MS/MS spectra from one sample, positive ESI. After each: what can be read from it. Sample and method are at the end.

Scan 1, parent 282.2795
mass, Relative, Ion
107.0838, 3, 
109.0994, 2, 
111.0791, 5, C7H11O+ (C11H25N lost)
111.1165, 11, C8H15+ (C10H21NO lost)
114.0950, 3, 
121.1007, 4, C9H13+ (C9H23NO lost)
123.1136, 4, 
125.0933, 3, 
125.1328, 8, C9H17+ (C9H19NO lost)
128.1044, 3, 
135.1156, 5, C10H15+ (C8H21NO lost)
142.1182, 5, 
163.1448, 5, 
170.1363, 3, 
177.1599, 5, 
184.1671, 2, 
191.1772, 5, 
209.1919, 3, 
240.2325, 7, C15H30NO+ (C3H6 lost)
247.2431, 8, C18H31+ (H2O + NH3 lost)
265.2532, 16, C18H33O+ (NH3 lost)
282.2791, 100, C18H36NO+ (precursor)
Annotation?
The ion is C18H36NO+. May be an in-source fragment. tR 316 s.

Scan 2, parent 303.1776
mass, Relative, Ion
165.0881, 14, C6H9N6+ (C5H14O4 lost)
166.0881, 4, 
174.9971, 2, 
195.0990, 100, C9H13N3O2+•
271.1504, 12, C10H19N6O3+ (CH4O lost)
Identity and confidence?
The ion is C11H23N6O4+. tR 119 s.

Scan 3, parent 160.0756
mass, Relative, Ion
102.0473, 17, C8H6+•
103.0537, 12, C8H7+ (C2H3NO lost)
105.0678, 10, 
114.1539, 2, 
115.0525, 16, 
116.0609, 14, C9H8+•
117.0552, 26, 
118.0586, 4, 
128.0470, 7, 
130.0651, 100, C9H8N+ (CH2O lost)
130.1182, 2, 
142.0652, 21, C10H8N+ (H2O lost)
143.0735, 8, 
160.0734, 4, 
Which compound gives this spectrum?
C10H10NO+; most likely C10H9NO as [M+H]+. No structure assigned. tR 24 s.

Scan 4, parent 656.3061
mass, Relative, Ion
111.0796, 24, C7H11O+
151.0750, 18, C9H11O2+
245.9998, 10, 
314.0998, 13, 
448.1682, 6, 
482.1746, 10, 
492.1801, 7, 
521.2171, 7, 
572.2702, 10, 
573.4398, 10, 
590.2654, 6, 
591.2775, 6, 
602.2722, 22, C34H35F3N5O2+ (3 H2O lost)
603.2730, 6, 
620.2822, 100, C34H37F3N5O3+ (2 H2O lost)
620.3822, 7, 
621.2955, 13, C34H38F3N5O3+•
638.2051, 9, 
638.2981, 22, C34H39F3N5O4+ (H2O lost)
639.2941, 15, 
639.3481, 6, 
656.3033, 69, C34H41F3N5O5+ (precursor)
Which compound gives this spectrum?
C34H41F3N5O5+ fits the precursor and fragments; [M+H]+ of C34H40F3N5O5. Structure not assigned. tR 180 s.

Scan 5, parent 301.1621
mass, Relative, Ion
162.1234, 2, 
163.0423, 10, 
163.0719, 100, 
163.1160, 3, 
163.1307, 2, 
164.0686, 5, 
165.0762, 6, C7H9N4O+ (C4H12N2O3 lost)
166.8104, 4, 
195.0961, 10, 
207.0947, 7, 
225.1089, 48, C8H13N6O2+ (C3H8O2 lost)
225.8074, 3, 
226.1107, 5, 
239.1242, 12, C9H15N6O2+ (C2H6O2 lost)
240.1841, 2, 
What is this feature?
C11H21N6O4+; most likely C11H20N6O4 as [M+H]+. No structure assigned. tR 125 s.
Structure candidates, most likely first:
  18% COCNc1nc(N(CO)COC)nc(N(CO)COC)n1 as [M+H-H2O]+
  7% COCNc1nc(NC(C)=O)nc(N(COC)COC)n1 as [M+H]+
  6% COCN(CO)c1nc(NCO)nc(N(COC)COC)n1 as [M+H-H2O]+
  4% COCNc1nc(N(C)COC)nc(N(C=O)COC)n1 as [M+H]+
  65% something else

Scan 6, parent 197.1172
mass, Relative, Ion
109.0641, 17, C7H9O+ (C4H8O2 lost)
109.0883, 4, 
117.0650, 6, 
133.0939, 11, 
139.9631, 2, 
140.0462, 41, C7H8O3+•
140.1088, 3, 
141.0205, 2, 
151.1126, 20, C10H15O+ (CH2O2 lost)
179.1075, 18, C11H15O2+ (H2O lost)
197.1172, 100, C11H17O3+ (precursor)
Best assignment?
The ion is C11H17O3+. tR 203 s.

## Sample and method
Organism: Salinispora arenicola
Instrument: 6520 Quadrupole Time-of-Flight LC/MS
Preparation in this study: Cultures grown in A1 medium, extracted with ethyl acetate at day 7 and 12; LC-MS on an Agilent 6520 Q-TOF, positive ionization.
Medium: A1 medium
Strain: CNH_643
Extract: ethyl acetate
Time: day 12
Setting: isolation site: Sea of Cortez
Data set: Salinispora chemotyping project
Tags: salinispora
